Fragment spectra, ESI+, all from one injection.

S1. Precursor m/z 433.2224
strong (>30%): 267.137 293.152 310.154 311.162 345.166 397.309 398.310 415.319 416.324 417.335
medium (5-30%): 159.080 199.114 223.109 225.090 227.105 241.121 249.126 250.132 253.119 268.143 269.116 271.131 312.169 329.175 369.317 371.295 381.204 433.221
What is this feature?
Unassigned. Eluted at 661 s.

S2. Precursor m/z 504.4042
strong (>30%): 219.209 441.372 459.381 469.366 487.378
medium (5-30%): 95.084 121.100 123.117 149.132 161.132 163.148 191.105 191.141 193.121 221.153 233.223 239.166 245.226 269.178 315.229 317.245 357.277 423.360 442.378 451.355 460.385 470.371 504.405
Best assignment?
Ion formula C31H54NO4+; adduct and structure open. Estimated probability 0.98. Eluted at 672 s.
Assigned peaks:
- 504.405: precursor
- 469.366: C31H49O3+
- 459.381: C30H51O3+
- 451.355: C31H47O2+
- 441.372: C30H49O2+
- 423.360: C30H47O+
- 357.277: C24H37O2+
- 317.245: C21H33O2+
- 315.229: C21H31O2+
- 245.226: C18H29+
- 221.153: C14H21O2+
- 219.209: C16H27+
- 193.121: C12H17O2+
- 191.105: C12H15O2+
- 163.148: C12H19+
- 149.132: C11H17+
- 123.117: C9H15+
- 95.084: C7H11+

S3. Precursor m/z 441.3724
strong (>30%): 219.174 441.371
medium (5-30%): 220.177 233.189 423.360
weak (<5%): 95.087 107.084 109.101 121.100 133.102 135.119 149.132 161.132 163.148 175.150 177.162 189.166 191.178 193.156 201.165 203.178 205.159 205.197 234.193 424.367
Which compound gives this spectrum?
Ion formula C30H49O2+; adduct and structure open. Estimated probability 0.99. Eluted at 678 s.
Assigned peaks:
- 441.371: precursor
- 423.360: C30H47O+
- 233.189: C16H25O+
- 219.174: C15H23O+
- 191.178: C14H23+

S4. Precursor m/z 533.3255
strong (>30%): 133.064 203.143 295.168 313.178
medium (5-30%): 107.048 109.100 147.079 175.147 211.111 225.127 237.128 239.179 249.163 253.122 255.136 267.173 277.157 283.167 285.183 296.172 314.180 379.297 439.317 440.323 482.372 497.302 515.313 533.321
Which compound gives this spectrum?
Ion formula C34H45O5+; adduct and structure open. Estimated probability 0.91. Eluted at 708 s.
Assigned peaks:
- 533.321: precursor
- 515.313: C34H43O4+
- 497.302: C34H41O3+
- 379.297: C27H39O+
- 313.178: C20H25O3+
- 295.168: C20H23O2+
- 285.183: C19H25O2+
- 283.167: C19H23O2+
- 277.157: C20H21O+
- 267.173: C19H23O+
- 255.136: C17H19O2+
- 253.122: C17H17O2+
- 249.163: C19H21+
- 239.179: C18H23+
- 225.127: C16H17O+
- 211.111: C15H15O+
- 203.143: C14H19O+
- 175.147: C13H19+
- 147.079: C10H11O+
- 133.064: C9H9O+
- 109.100: C8H13+
- 107.048: C7H7O+

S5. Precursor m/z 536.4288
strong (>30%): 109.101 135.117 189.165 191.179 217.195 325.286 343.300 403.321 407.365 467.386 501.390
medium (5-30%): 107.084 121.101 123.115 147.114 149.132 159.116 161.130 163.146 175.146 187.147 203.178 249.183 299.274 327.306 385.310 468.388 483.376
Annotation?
Ion formula C32H58NO5+; adduct and structure open. Estimated probability 1.00. Eluted at 674 s.
Assigned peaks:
- 501.390: C32H53O4+
- 407.365: C30H47+
- 403.321: C29H41N+•
- 249.183: C16H25O2+
- 217.195: C16H25+
- 203.178: C15H23+
- 191.179: C14H23+
- 187.147: C14H19+
- 159.116: C12H15+
- 149.132: C11H17+
- 123.115: C9H15+
- 109.101: C8H13+
- 107.084: C8H11+

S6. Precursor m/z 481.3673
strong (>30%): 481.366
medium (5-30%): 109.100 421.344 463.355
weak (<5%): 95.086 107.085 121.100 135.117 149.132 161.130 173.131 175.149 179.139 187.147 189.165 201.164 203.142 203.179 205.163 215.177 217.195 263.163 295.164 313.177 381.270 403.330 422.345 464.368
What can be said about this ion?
Ion formula C32H49O3+; adduct and structure open. Estimated probability 0.99. Eluted at 688 s.
Assigned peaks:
- 481.366: precursor
- 463.355: C32H47O2+
- 421.344: C30H45O+
- 313.177: C20H25O3+
- 263.163: C16H23O3+
- 217.195: C16H25+
- 215.177: C16H23+
- 203.179: C15H23+
- 203.142: C14H19O+
- 187.147: C14H19+
- 173.131: C13H17+
- 149.132: C11H17+
- 135.117: C10H15+
- 109.100: C8H13+
- 107.085: C8H11+
- 95.086: C7H11+

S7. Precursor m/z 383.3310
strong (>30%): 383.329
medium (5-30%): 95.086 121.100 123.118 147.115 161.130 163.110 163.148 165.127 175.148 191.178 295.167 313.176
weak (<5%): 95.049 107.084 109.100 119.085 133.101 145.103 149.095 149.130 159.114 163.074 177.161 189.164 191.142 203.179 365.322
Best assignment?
Ion formula C27H43O+; adduct and structure open. Estimated probability 0.95. Eluted at 691 s.
Assigned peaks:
- 383.329: precursor
- 203.179: C15H23+
- 191.178: C14H23+
- 191.142: C13H19O+
- 175.148: C13H19+
- 165.127: C11H17O+
- 163.148: C12H19+
- 163.110: C11H15O+
- 149.095: C10H13O+
- 147.115: C11H15+
- 119.085: C9H11+
- 109.100: C8H13+
- 107.084: C8H11+
- 95.086: C7H11+
- 95.049: C6H7O+

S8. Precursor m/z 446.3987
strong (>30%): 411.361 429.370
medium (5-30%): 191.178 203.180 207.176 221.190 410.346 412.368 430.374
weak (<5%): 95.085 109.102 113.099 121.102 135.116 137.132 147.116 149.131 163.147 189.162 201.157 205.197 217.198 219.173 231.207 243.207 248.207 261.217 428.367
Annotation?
Likely formula C29H48O2 ([M+NH4]+, ion C29H52NO2+). Estimated probability 0.96. Eluted at 719 s.
Assigned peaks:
- 429.370: C29H49O2+
- 411.361: C29H47O+
- 191.178: C14H23+

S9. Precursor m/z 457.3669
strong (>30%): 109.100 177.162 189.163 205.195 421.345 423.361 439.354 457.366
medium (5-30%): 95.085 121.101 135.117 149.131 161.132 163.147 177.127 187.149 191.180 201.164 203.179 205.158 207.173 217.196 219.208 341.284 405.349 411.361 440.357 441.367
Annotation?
Ion formula C30H49O3+; adduct and structure open. Estimated probability 1.00. Eluted at 741 s.
Assigned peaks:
- 457.366: precursor
- 439.354: C30H47O2+
- 421.345: C30H45O+
- 411.361: C29H47O+
- 207.173: C14H23O+
- 205.158: C14H21O+
- 203.179: C15H23+
- 189.163: C14H21+
- 177.162: C13H21+
- 177.127: C12H17O+
- 163.147: C12H19+
- 135.117: C10H15+
- 109.100: C8H13+
- 95.085: C7H11+

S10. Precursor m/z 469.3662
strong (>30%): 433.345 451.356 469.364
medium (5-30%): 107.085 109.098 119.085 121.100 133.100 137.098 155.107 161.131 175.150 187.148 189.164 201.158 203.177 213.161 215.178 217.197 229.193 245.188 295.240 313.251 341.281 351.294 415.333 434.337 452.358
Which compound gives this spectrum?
Ion formula C31H49O3+; adduct and structure open. Estimated probability 0.99. Eluted at 668 s.
Assigned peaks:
- 469.364: precursor
- 451.356: C31H47O2+
- 433.345: C31H45O+
- 415.333: C31H43+
- 341.281: C24H37O+
- 313.251: C22H33O+
- 295.240: C22H31+
- 245.188: C17H25O+
- 229.193: C17H25+
- 215.178: C16H23+
- 155.107: C9H15O2+
- 119.085: C9H11+
- 107.085: C8H11+

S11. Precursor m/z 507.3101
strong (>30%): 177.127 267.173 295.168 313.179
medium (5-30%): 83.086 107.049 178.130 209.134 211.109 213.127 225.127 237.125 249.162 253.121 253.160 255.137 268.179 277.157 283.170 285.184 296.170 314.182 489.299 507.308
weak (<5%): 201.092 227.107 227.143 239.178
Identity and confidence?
Ion formula C32H43O5+; adduct and structure open. Estimated probability 0.91. Eluted at 662 s.
Assigned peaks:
- 507.308: precursor
- 489.299: C32H41O4+
- 313.179: C20H25O3+
- 295.168: C20H23O2+
- 285.184: C19H25O2+
- 277.157: C20H21O+
- 267.173: C19H23O+
- 255.137: C17H19O2+
- 253.121: C17H17O2+
- 249.162: C19H21+
- 239.178: C18H23+
- 237.125: C17H17O+
- 213.127: C15H17O+
- 177.127: C12H17O+
- 107.049: C7H7O+

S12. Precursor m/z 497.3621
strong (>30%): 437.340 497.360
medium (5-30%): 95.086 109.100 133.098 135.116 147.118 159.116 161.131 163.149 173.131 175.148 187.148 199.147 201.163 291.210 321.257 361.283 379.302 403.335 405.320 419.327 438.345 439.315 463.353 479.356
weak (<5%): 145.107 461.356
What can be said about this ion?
Ion formula C32H49O4+; adduct and structure open. Estimated probability 1.00. Eluted at 653 s.
Assigned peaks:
- 497.360: precursor
- 437.340: C30H45O2+
- 419.327: C30H43O+
- 403.335: C30H43+
- 321.257: C24H33+
- 291.210: C22H27+
- 201.163: C15H21+
- 199.147: C15H19+
- 187.148: C14H19+
- 175.148: C13H19+
- 173.131: C13H17+
- 159.116: C12H15+
- 135.116: C10H15+
- 109.100: C8H13+
- 95.086: C7H11+

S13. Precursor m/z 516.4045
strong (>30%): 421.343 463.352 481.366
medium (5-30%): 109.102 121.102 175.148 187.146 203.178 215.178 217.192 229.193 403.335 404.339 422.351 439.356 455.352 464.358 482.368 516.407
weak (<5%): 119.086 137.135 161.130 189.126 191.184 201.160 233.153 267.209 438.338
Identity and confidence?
Likely formula C32H50O4 ([M+NH4]+, ion C32H54NO4+). Estimated probability 0.97. Eluted at 675 s.
Assigned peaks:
- 516.407: precursor
- 481.366: C32H49O3+
- 455.352: C30H47O3+
- 439.356: C30H47O2+
- 421.343: C30H45O+
- 403.335: C30H43+
- 233.153: C15H21O2+
- 215.178: C16H23+
- 203.178: C15H23+
- 189.126: C13H17O+
- 187.146: C14H19+
- 175.148: C13H19+
- 119.086: C9H11+

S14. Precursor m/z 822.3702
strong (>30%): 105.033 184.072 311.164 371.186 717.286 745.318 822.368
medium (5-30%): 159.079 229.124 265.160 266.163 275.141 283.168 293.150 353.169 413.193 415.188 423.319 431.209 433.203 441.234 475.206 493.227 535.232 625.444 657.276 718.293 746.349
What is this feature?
No confident match or formula. Eluted at 696 s.

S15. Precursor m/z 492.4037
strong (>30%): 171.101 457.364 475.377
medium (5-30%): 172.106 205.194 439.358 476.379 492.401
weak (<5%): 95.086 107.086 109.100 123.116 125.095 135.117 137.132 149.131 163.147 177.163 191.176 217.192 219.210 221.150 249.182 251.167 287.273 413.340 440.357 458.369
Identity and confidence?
Ion formula C30H54NO4+; adduct and structure open. Estimated probability 1.00. Eluted at 676 s.
Assigned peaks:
- 492.401: precursor
- 475.377: C30H51O4+
- 457.364: C30H49O3+
- 205.194: C15H25+
- 171.101: C9H15O3+

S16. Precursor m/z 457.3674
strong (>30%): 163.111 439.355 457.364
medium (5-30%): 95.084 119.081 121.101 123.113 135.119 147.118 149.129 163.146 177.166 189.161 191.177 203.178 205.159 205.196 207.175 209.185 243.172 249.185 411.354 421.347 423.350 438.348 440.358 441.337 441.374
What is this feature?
Ion formula C30H49O3+; adduct and structure open. Estimated probability 1.00. Eluted at 715 s.
Assigned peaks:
- 457.364: precursor
- 439.355: C30H47O2+
- 438.348: C30H46O2+•
- 203.178: C15H23+
- 163.111: C11H15O+
- 95.084: C7H11+

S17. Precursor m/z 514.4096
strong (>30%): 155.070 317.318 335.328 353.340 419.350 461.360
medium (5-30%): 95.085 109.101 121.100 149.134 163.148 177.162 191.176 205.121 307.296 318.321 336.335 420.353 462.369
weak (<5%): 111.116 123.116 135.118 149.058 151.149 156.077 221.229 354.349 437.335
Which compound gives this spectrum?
Likely formula C29H52O6 ([M+NH4]+, ion C29H56NO6+). Estimated probability 0.99. Eluted at 737 s.
Assigned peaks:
- 461.360: C29H49O4+
- 419.350: C27H47O3+
- 353.340: C23H45O2+
- 335.328: C23H43O+
- 317.318: C23H41+
- 205.121: C13H17O2+
- 177.162: C13H21+
- 163.148: C12H19+
- 155.070: C8H11O3+
- 111.116: C8H15+
- 109.101: C8H13+
- 95.085: C7H11+

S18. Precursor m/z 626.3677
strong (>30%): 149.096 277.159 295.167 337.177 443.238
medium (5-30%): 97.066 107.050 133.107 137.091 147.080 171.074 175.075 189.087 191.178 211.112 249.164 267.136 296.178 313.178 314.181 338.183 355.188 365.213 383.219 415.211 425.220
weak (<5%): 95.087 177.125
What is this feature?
Likely formula C36H48O8 ([M+NH4]+, ion C36H52NO8+). Estimated probability 0.92. Eluted at 708 s.
Assigned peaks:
- 415.211: C24H31O6+
- 383.219: C24H31O4+
- 355.188: C22H27O4+
- 337.177: C22H25O3+
- 313.178: C20H25O3+
- 295.167: C20H23O2+
- 267.136: C18H19O2+
- 191.178: C14H23+
- 175.075: C11H11O2+
- 149.096: C10H13O+
- 147.080: C10H11O+

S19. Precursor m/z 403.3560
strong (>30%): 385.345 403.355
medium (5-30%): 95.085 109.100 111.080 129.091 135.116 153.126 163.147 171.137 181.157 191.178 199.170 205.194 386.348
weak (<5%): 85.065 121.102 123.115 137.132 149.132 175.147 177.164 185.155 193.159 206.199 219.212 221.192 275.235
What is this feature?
Ion formula C27H47O2+; adduct and structure open. Estimated probability 1.00. Eluted at 717 s.
Assigned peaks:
- 403.355: precursor
- 385.345: C27H45O+
- 205.194: C15H25+
- 193.159: C13H21O+
- 191.178: C14H23+
- 181.157: C12H21O+
- 171.137: C10H19O2+
- 163.147: C12H19+
- 153.126: C10H17O+
- 149.132: C11H17+
- 135.116: C10H15+
- 129.091: C7H13O2+
- 111.080: C7H11O+
- 109.100: C8H13+
- 95.085: C7H11+

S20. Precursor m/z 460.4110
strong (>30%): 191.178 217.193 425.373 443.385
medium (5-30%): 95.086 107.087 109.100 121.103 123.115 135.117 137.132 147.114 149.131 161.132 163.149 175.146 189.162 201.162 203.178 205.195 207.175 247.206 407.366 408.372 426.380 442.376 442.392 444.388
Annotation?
Likely formula C30H50O2 ([M+NH4]+, ion C30H54NO2+). Estimated probability 0.96. Eluted at 736 s.
Assigned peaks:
- 443.385: C30H51O2+
- 408.372: C30H48+•
- 407.366: C30H47+
- 203.178: C15H23+
- 201.162: C15H21+
- 191.178: C14H23+
- 189.162: C14H21+
- 149.131: C11H17+
- 137.132: C10H17+
- 135.117: C10H15+
- 109.100: C8H13+
- 95.086: C7H11+

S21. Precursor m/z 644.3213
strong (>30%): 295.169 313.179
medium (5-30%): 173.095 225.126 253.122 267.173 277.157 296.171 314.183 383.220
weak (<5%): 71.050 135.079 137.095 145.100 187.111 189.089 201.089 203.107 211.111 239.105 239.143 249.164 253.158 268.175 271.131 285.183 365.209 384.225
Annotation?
No confident match or formula. Eluted at 662 s.

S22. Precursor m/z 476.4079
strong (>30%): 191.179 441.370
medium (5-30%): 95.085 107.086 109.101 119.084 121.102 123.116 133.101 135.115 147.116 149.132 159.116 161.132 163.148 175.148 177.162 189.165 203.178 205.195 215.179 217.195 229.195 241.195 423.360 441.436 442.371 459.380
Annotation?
Likely formula C30H50O3 ([M+NH4]+, ion C30H54NO3+). Estimated probability 0.99. Eluted at 733 s.
Assigned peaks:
- 459.380: C30H51O3+
- 441.370: C30H49O2+
- 423.360: C30H47O+
- 217.195: C16H25+
- 205.195: C15H25+
- 203.178: C15H23+
- 191.179: C14H23+
- 177.162: C13H21+
- 175.148: C13H19+
- 163.148: C12H19+
- 159.116: C12H15+
- 149.132: C11H17+
- 147.116: C11H15+
- 123.116: C9H15+
- 119.084: C9H11+
- 109.101: C8H13+
- 95.085: C7H11+

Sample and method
Sample origin: Euphorbia amygdaloides
MS platform: Maxis II q-TOF
Preparation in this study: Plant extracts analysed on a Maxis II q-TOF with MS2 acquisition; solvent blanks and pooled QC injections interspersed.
Study: Various plant parts
Accession: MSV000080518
